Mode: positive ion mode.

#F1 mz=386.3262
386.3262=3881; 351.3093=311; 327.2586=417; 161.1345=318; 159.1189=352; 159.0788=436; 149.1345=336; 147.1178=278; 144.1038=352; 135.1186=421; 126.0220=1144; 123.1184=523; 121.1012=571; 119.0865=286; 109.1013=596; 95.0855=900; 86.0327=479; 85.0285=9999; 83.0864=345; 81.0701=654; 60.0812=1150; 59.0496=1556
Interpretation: Ion formula C22H44NO4+; adduct and structure open. Class: Fatty Acyls. (p = 1.00). Retention 5.2 min.
Peak formulas, by exact mass: m/z 59.0496 C3H7O+; m/z 60.0812 C3H10N+; m/z 81.0701 C6H9+; m/z 85.0285 C4H5O2+; m/z 95.0855 C7H11+; m/z 109.1013 C8H13+; m/z 121.1012 C9H13+; m/z 386.3262 precursor

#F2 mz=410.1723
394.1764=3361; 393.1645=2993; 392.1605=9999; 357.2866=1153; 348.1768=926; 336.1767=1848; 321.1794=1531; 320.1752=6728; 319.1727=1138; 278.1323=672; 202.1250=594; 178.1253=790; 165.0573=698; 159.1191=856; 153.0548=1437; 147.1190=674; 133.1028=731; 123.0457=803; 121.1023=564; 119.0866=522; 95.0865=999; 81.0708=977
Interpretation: Formula C23H24FN3OS ([M+H]+), rings plus double bonds: 13. No structure assigned. Retention 4.7 min.
Peak formulas, by exact mass: m/z 81.0708 C6H9+; m/z 95.0865 C7H11+; m/z 133.1028 C7H14FO+; m/z 147.1190 C8H16FO+; m/z 159.1191 C9H16FO+; m/z 320.1752 C20H22N3O+ (C3H3FS lost); m/z 336.1767 C22H23FNO+ (CH2N2S lost); m/z 348.1768 C23H23FNO+ (H2N2S lost); m/z 392.1605 C23H23FN3S+ (H2O lost)

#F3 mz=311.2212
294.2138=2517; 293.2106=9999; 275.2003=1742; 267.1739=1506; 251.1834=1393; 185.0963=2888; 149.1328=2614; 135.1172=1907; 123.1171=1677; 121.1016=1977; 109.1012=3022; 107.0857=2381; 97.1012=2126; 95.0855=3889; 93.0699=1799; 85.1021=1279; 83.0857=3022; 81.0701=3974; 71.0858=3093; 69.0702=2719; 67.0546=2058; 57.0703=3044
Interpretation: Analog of FA 18:2;O; mass difference +13.9793, +O -H2. So [M+H]+ of C18H30O4. Treat the relationship as a lead only. Retention 5.2 min.
Peak formulas, by exact mass: m/z 57.0703 C4H9+; m/z 67.0546 C5H7+; m/z 69.0702 C5H9+; m/z 71.0858 C5H11+; m/z 81.0701 C6H9+; m/z 83.0857 C6H11+; m/z 85.1021 C6H13+; m/z 93.0699 C7H9+; m/z 95.0855 C7H11+; m/z 97.1012 C7H13+; m/z 107.0857 C8H11+; m/z 109.1012 C8H13+; m/z 121.1016 C9H13+; m/z 123.1171 C9H15+; m/z 135.1172 C10H15+; m/z 149.1328 C11H17+; m/z 275.2003 C18H27O2+ (2 H2O lost); m/z 293.2106 C18H29O3+ (H2O lost)

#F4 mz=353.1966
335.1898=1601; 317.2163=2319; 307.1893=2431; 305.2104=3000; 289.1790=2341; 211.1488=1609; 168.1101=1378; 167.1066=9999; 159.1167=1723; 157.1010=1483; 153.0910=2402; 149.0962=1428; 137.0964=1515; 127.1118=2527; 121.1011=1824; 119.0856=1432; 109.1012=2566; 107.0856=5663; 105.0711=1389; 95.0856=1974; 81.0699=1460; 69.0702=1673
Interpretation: C19H29O6+; most likely C19H28O6 as [M+H]+. No structure assigned. (p = 0.75). Retention 3.3 min.
Peak formulas, by exact mass: m/z 69.0702 C5H9+; m/z 81.0699 C6H9+; m/z 95.0856 C7H11+; m/z 107.0856 C8H11+; m/z 109.1012 C8H13+; m/z 119.0856 C9H11+; m/z 121.1011 C9H13+; m/z 127.1118 C8H15O+; m/z 137.0964 C9H13O+; m/z 149.0962 C10H13O+; m/z 153.0910 C9H13O2+; m/z 157.1010 C12H13+; m/z 159.1167 C12H15+; m/z 167.1066 C10H15O2+; m/z 211.1488 C16H19+; m/z 289.1790 C18H25O3+ (CH2O2 + H2O lost); m/z 307.1893 C18H27O4+ (CH2O2 lost)

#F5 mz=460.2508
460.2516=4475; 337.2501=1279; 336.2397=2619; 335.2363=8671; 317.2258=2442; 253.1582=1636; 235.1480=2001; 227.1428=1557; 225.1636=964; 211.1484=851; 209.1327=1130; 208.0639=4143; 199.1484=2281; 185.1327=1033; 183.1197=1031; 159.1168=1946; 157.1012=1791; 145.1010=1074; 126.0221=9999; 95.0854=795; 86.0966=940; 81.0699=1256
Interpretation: Tentative composition C26H38NO4S+. (p = 0.53). Retention 3.2 min.
Peak formulas, by exact mass: m/z 81.0699 C6H9+; m/z 86.0966 C5H12N+; m/z 95.0854 C7H11+; m/z 126.0221 C2H8NO3S+; m/z 145.1010 C11H13+; m/z 157.1012 C12H13+; m/z 159.1168 C12H15+; m/z 183.1197 C11H19S+; m/z 185.1327 C14H17+; m/z 199.1484 C15H19+; m/z 208.0639 C7H14NO4S+; m/z 209.1327 C16H17+; m/z 211.1484 C16H19+; m/z 225.1636 C17H21+; m/z 227.1428 C16H19O+; m/z 235.1480 C18H19+; m/z 253.1582 C18H21O+; m/z 317.2258 C24H29+; m/z 335.2363 C24H31O+; m/z 460.2516 precursor

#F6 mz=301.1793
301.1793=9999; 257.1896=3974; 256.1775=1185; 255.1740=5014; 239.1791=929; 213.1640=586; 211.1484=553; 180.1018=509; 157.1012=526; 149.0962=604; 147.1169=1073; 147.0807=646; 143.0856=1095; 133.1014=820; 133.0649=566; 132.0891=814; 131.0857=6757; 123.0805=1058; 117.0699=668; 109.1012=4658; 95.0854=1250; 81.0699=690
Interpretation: Tentative composition C19H25O3+. Possibly formed in the source. (p = 0.70). Retention 4.8 min.
Peak formulas, by exact mass: m/z 81.0699 C6H9+; m/z 95.0854 C7H11+; m/z 109.1012 C8H13+; m/z 117.0699 C9H9+; m/z 123.0805 C8H11O+; m/z 131.0857 C10H11+; m/z 133.0649 C9H9O+; m/z 133.1014 C10H13+; m/z 143.0856 C11H11+; m/z 147.0807 C10H11O+; m/z 147.1169 C11H15+; m/z 149.0962 C10H13O+; m/z 157.1012 C12H13+; m/z 211.1484 C16H19+ (C3H6O3 lost); m/z 213.1640 C16H21+ (C3H4O3 lost); m/z 239.1791 C18H23+ (CH2O3 lost); m/z 255.1740 C18H23O+ (CH2O2 lost); m/z 257.1896 C18H25O+ (CO2 lost); m/z 301.1793 precursor

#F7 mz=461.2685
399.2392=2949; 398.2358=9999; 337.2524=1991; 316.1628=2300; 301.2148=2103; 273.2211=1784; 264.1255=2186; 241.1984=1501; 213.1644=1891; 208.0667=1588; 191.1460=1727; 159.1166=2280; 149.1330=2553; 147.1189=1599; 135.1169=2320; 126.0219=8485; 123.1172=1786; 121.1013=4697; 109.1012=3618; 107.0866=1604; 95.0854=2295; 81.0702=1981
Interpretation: Ion formula C22H41N2O6S+; adduct and structure open. Another ion of the same compound would help confirm this. (p = 0.91). Retention 3.9 min.
Peak formulas, by exact mass: m/z 81.0702 C6H9+; m/z 95.0854 C7H11+; m/z 107.0866 C8H11+; m/z 109.1012 C8H13+; m/z 121.1013 C9H13+; m/z 123.1172 C9H15+; m/z 126.0219 C2H8NO3S+; m/z 135.1169 C10H15+; m/z 149.1330 C11H17+; m/z 159.1166 C12H15+; m/z 191.1460 C10H23OS+; m/z 208.0667 C10H12N2OS+•; m/z 213.1644 C16H21+; m/z 241.1984 C15H29S+; m/z 264.1255 C11H22NO4S+; m/z 273.2211 C19H29O+; m/z 301.2148 C20H29O2+; m/z 316.1628 C14H24N2O6+•; m/z 337.2524 C16H37N2O3S+; m/z 398.2358 C21H36NO4S+ (CH5NO2 lost)

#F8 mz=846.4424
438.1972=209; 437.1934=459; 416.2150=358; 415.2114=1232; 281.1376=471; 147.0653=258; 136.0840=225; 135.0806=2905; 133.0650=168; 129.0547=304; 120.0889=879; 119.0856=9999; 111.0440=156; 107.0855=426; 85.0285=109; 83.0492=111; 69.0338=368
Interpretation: No annotation. Retention 4.9 min.

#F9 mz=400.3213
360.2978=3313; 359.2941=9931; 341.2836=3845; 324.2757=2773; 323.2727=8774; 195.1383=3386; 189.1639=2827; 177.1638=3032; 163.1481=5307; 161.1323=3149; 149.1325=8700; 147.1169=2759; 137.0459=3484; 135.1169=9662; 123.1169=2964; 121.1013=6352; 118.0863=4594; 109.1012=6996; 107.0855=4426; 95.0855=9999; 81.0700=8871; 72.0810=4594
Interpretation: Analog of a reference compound (CC(CCC(=O)O)C1CCC2C3CCC4CC(NCC(=O)O)CCC4(C)C3CCC12C); mass difference -34.0055, -H2O2. So [M+H]+ of C26H41NO2. The formula is firmer than the structure. Retention 5.4 min.
Peak formulas, by exact mass: m/z 81.0700 C6H9+; m/z 95.0855 C7H11+; m/z 107.0855 C8H11+; m/z 109.1012 C8H13+; m/z 121.1013 C9H13+; m/z 123.1169 C9H15+; m/z 135.1169 C10H15+; m/z 147.1169 C11H15+; m/z 149.1325 C11H17+; m/z 161.1323 C12H17+; m/z 163.1481 C12H19+; m/z 177.1638 C13H21+; m/z 189.1639 C14H21+; m/z 195.1383 C12H19O2+; m/z 323.2727 C24H35+ (C2H7NO2 lost); m/z 341.2836 C24H37O+ (C2H5NO lost); m/z 359.2941 C24H39O2+ (C2H3N lost)

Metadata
Species: Mus musculus
MS platform: Q-Exactive
Preparation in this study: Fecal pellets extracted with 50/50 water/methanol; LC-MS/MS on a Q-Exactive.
Sample: medium: high-fat diet; material: feces; dose: 8 weeks; cage: 2; time: collection 14; extract: 50/50 water/methanol; genotype: LDLR knockout; latitude and longitude as deposited: 32.84 N, 117.26 W; treatment: intermittent hypoxia (IHH); setting: In chamber
Dataset: Mouse Fecal Metabolites
Repository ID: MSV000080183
